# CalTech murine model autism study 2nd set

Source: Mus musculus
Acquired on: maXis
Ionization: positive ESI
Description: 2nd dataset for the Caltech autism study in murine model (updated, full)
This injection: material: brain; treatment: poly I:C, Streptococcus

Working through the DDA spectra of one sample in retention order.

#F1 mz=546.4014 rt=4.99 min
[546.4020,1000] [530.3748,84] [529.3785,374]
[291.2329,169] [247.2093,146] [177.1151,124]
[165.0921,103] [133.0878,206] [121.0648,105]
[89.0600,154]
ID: Composition C29H56NO8+; not identified further. Class: Benzene and substituted derivatives. Estimated probability 1.00.
Peak assignments: 121.0648 C8H9O+; 165.0921 C10H13O2+; 247.2093 C17H27O+; 291.2329 C19H31O2+; 529.3785 C29H53O8+ loss of NH3; 530.3748 C28H52NO8+ loss of CH4; 546.4020 precursor

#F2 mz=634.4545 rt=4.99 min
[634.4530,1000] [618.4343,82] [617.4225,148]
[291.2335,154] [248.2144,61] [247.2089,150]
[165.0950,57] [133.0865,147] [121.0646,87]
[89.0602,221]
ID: Composition C33H64NO10+; not identified further. Class: Phenol ethers. Estimated probability 1.00.
Peak assignments: 89.0602 C4H9O2+; 121.0646 C8H9O+; 133.0865 C6H13O3+; 247.2089 C17H27O+; 291.2335 C19H31O2+; 634.4530 precursor

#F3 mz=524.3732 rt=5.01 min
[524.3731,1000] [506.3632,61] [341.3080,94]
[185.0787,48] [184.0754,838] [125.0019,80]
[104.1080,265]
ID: LPC 18:0, C26H54NO7P, [M+H]+; lysophosphatidylcholine by its class-specific fragments.
Peak assignments: 104.1080 C5H14NO+; 125.0019 C2H6O4P+; 341.3080 C21H41O3+; 506.3632 C26H53NO6P+ loss of H2O; 524.3731 precursor

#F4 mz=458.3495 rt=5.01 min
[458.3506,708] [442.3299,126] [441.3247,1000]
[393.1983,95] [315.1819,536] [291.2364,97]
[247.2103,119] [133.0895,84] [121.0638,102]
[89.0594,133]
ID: C25H48NO6+; most likely C25H44O6 as [M+NH4]+. No structure assigned. Class: Benzene and substituted derivatives. Estimated probability 0.94.
Peak assignments: 247.2103 C17H27O+; 315.1819 C16H27O6+; 441.3247 C25H45O6+ loss of NH3; 458.3506 precursor
Structure candidates for C25H44O6 [M+NH4]+, most likely first: CCCCCCC(C)(C)c1ccc(OCCOCCOCCOCCOCCO)cc1 (0.50); CCCCCCCCCc1ccc(OCCOCCOCCOCCOCCO)cc1 (0.06); CCC(C)CCC(CC)c1ccc(OCCOCCOCCOCCOCCO)cc1 (0.04); CCCCCC(C)(CC)c1ccc(OCCOCCOCCOCCOCCO)cc1 (0.04); something else (0.36)

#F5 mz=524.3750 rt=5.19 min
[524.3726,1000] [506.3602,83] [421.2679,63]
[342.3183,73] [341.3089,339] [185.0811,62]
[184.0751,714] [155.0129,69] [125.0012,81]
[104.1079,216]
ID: Lipid: LPC 18:0 (C26H54NO7P, [M+H]+).
Peak assignments: 104.1079 C5H14NO+; 125.0012 C2H6O4P+; 184.0751 C5H15NO4P+; 341.3089 C21H41O3+; 342.3183 C24H40N+; 506.3602 C26H53NO6P+ loss of H2O; 524.3726 precursor

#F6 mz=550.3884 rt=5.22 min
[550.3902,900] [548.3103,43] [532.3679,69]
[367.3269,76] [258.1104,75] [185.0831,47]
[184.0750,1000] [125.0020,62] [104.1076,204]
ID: Level 3: LPC 20:1 | C28H56NO7P | [M+H]+.
Peak assignments: 104.1076 C5H14NO+; 125.0020 C2H6O4P+; 184.0750 C5H15NO4P+; 185.0831 C9H13O4+; 258.1104 C8H21NO6P+; 550.3902 precursor

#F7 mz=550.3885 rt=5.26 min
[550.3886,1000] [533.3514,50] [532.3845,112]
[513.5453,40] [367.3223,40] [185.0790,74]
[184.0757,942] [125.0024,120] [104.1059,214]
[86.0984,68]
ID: Lipid LPC 20:1 (C28H56NO7P, [M+H]+); chains and positions are not fixed. Estimated probability 0.95.
Peak assignments: 86.0984 C5H12N+; 125.0024 C2H6O4P+; 367.3223 C23H43O3+; 532.3845 C28H55NO6P+ loss of H2O; 550.3886 precursor

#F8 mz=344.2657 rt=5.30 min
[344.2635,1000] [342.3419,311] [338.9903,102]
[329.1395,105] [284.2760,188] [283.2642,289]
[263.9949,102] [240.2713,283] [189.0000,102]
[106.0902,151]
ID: No confident match or formula.

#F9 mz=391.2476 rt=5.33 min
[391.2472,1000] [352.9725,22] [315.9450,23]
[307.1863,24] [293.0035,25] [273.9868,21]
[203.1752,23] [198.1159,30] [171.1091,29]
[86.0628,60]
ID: No annotation.

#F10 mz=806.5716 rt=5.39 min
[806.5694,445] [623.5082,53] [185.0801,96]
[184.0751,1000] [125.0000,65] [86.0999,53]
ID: [M+H]+ of PC 38:6, C46H80NO8P (rule-based lipid annotation).
Peak assignments: 125.0000 C2H6O4P+; 184.0751 C5H15NO4P+; 806.5694 precursor

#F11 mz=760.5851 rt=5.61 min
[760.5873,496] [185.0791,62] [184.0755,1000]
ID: Level 3: PC 34:1 | C42H82NO8P | [M+H]+.

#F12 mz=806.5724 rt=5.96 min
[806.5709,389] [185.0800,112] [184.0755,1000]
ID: Level 3: PC 38:6 | C46H80NO8P | [M+H]+. Sum composition; the individual chains are not resolved.

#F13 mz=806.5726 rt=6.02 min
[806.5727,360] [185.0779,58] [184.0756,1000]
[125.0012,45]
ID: Fragments are those of a phosphatidylcholine. Mass fits PC 38:6, C46H80NO8P, as [M+H]+.
Peak assignments: 125.0012 C2H6O4P+; 806.5727 precursor

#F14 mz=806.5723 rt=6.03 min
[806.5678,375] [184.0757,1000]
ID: Level 3: PC 38:6 | C46H80NO8P | [M+H]+.

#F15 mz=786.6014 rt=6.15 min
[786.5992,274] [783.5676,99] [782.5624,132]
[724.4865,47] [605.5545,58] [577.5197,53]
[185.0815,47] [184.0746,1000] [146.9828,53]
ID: Composition C44H85NO8P+; not identified further. Class: Glycerophospholipids. Estimated probability 0.97.
Peak assignments: 184.0746 C5H15NO4P+; 185.0815 C9H13O4+; 605.5545 C39H73O4+; 786.5992 precursor

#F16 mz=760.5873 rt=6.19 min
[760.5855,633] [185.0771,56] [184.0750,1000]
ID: [M+H]+ of PC 34:1, C42H82NO8P (rule-based lipid annotation).
Peak assignments: 184.0750 C5H15NO4P+; 760.5855 precursor

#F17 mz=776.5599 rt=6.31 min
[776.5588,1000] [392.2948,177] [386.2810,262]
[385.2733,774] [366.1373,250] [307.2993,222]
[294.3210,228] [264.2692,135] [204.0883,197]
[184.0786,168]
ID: Composition C45H79NO7P+; not identified further. Class: Glycerophospholipids. Estimated probability 0.94.
Peak assignments: 184.0786 C12H10NO+; 264.2692 C18H34N+; 294.3210 C20H40N+; 307.2993 C21H39O+; 386.2810 C21H41NO3P+; 776.5588 precursor

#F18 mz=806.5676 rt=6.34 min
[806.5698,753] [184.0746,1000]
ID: PC 38:6, C46H80NO8P, [M+H]+; phosphatidylcholine by its class-specific fragments.
Peak assignments: 184.0746 C5H15NO4P+; 806.5698 precursor

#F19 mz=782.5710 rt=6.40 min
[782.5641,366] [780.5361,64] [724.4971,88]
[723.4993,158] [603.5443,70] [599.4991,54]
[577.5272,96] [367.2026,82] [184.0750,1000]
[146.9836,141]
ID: Composition C42H82NNaO8P+; not identified further. Class: Glycerophospholipids. Estimated probability 0.97.
Peak assignments: 146.9836 C2H5NaO4P+; 603.5443 C39H71O4+; 723.4993 C39H73NaO8P+ loss of C3H9N; 724.4971 C38H72NNaO8P+ loss of C4H10

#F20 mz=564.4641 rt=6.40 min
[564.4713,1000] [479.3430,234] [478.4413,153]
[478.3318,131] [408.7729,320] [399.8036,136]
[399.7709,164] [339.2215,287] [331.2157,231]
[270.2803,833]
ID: Not annotated.

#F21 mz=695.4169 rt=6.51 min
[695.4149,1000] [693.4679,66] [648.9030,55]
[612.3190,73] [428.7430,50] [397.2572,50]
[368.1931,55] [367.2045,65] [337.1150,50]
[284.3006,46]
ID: No annotation.

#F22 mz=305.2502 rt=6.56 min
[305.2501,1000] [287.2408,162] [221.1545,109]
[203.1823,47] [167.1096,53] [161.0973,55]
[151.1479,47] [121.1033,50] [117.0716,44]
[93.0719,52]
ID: Composition C20H33O2+; not identified further. Class: Fatty Acyls. Estimated probability 1.00.
Peak assignments: 93.0719 C7H9+; 117.0716 C9H9+; 121.1033 C9H13+; 151.1479 C11H19+; 161.0973 C11H13O+; 167.1096 C10H15O2+; 203.1823 C15H23+; 221.1545 C14H21O2+ loss of C6H12; 287.2408 C20H31O+ loss of H2O; 305.2501 precursor

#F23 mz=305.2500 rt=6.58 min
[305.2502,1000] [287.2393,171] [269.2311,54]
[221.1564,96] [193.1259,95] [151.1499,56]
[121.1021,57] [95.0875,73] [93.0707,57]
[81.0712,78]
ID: Composition C20H33O2+; not identified further. Class: Fatty Acyls. Estimated probability 0.99.
Peak assignments: 81.0712 C6H9+; 93.0707 C7H9+; 95.0875 C7H11+; 121.1021 C9H13+; 151.1499 C11H19+; 193.1259 C12H17O2+; 221.1564 C14H21O2+ loss of C6H12; 269.2311 C20H29+ loss of 2 H2O; 287.2393 C20H31O+ loss of H2O; 305.2502 precursor

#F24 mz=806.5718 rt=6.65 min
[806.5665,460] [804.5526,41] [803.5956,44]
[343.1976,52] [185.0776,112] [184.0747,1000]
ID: PC 38:6, C46H80NO8P, [M+H]+; phosphatidylcholine by its class-specific fragments.
Peak assignments: 184.0747 C5H15NO4P+

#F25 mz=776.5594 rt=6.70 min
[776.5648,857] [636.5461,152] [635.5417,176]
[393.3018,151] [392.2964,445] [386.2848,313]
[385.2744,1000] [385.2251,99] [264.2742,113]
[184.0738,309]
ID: Composition C45H79NO7P+; not identified further. Class: Glycerophospholipids. Estimated probability 0.97.
Peak assignments: 184.0738 C5H15NO4P+; 776.5648 precursor

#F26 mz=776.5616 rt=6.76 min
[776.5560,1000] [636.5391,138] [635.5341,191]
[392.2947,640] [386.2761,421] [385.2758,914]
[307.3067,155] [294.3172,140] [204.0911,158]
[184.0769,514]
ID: Composition C45H79NO7P+; not identified further. Class: Glycerophospholipids. Estimated probability 0.97.
Peak assignments: 184.0769 C12H10NO+; 294.3172 C20H40N+

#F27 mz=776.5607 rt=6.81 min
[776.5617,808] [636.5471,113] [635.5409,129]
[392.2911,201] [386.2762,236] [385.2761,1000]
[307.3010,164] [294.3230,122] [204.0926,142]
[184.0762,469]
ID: Composition C45H79NO7P+; not identified further. Class: Glycerophospholipids. Estimated probability 1.00.
Peak assignments: 307.3010 C21H39O+; 776.5617 precursor

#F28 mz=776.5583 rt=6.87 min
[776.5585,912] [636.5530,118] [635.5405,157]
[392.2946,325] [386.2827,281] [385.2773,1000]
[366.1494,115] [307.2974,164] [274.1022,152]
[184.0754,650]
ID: Composition C45H79NO7P+; not identified further. Class: Glycerophospholipids. Estimated probability 1.00.
Peak assignments: 636.5530 C39H75NO3P+; 776.5585 precursor

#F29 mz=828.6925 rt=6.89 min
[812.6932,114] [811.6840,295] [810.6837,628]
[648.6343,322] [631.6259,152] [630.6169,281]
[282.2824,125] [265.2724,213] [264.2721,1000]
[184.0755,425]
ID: Ion C48H94NO9+; neutral C48H93NO9, RDBE 3; structure open.
Peak assignments: 184.0755 C12H10NO+; 264.2721 C18H34N+; 282.2824 C18H36NO+; 631.6259 C46H79+; 648.6343 C42H82NO3+; 810.6837 C48H92NO8+ loss of H2O

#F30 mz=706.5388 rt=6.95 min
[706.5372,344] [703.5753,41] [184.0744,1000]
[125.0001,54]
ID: PC 30:0, C38H76NO8P, [M+H]+; phosphatidylcholine by its class-specific fragments.
Peak assignments: 125.0001 C2H6O4P+; 184.0744 C5H15NO4P+; 706.5372 precursor

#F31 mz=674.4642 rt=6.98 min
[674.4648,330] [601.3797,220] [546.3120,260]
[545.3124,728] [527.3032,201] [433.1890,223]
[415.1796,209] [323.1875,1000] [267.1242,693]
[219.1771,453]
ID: Composition C39H64NO8+; not identified further. Class: Benzene and substituted derivatives. Estimated probability 0.94.
Peak assignments: 219.1771 C15H23O+; 267.1242 C14H19O5+; 323.1875 C18H27O5+; 433.1890 C23H29O8+; 545.3124 C31H45O8+; 546.3120 C30H44NO8+; 601.3797 C35H53O8+ loss of C4H11N; 674.4648 precursor

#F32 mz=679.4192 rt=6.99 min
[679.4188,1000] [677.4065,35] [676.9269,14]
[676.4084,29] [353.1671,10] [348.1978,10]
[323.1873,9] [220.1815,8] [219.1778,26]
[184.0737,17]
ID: No annotation.

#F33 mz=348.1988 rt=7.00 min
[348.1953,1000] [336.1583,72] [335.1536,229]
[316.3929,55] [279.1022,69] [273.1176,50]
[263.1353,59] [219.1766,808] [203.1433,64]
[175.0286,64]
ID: Unknown.

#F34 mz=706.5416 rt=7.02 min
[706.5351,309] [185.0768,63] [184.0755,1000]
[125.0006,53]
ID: phosphatidylcholine; PC 30:0; C38H76NO8P; [M+H]+.
Peak assignments: 125.0006 C2H6O4P+

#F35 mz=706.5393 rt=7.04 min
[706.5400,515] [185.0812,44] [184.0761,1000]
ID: [M+H]+ of PC 30:0, C38H76NO8P (rule-based lipid annotation).

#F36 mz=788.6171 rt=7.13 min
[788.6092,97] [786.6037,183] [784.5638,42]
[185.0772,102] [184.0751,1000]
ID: Lipid: PC 36:1 (C44H86NO8P, [M+H]+).
Peak assignments: 184.0751 C5H15NO4P+

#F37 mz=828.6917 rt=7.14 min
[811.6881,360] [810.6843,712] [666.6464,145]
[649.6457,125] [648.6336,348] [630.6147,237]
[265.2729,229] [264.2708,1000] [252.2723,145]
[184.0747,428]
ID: Formula C48H94NO7P ([M+H]+), rings plus double bonds: 3. No structure assigned.
Peak assignments: 184.0747 C5H15NO4P+; 252.2723 C17H34N+; 264.2708 C18H34N+; 648.6336 C42H82NO3+; 666.6464 C42H84NO4+; 810.6843 C48H93NO6P+ loss of H2O

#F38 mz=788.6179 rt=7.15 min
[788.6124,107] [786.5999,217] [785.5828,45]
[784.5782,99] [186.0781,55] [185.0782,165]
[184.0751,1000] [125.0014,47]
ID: PC 36:1, C44H86NO8P, [M+H]+; phosphatidylcholine by its class-specific fragments.
Peak assignments: 125.0014 C2H6O4P+; 184.0751 C5H15NO4P+
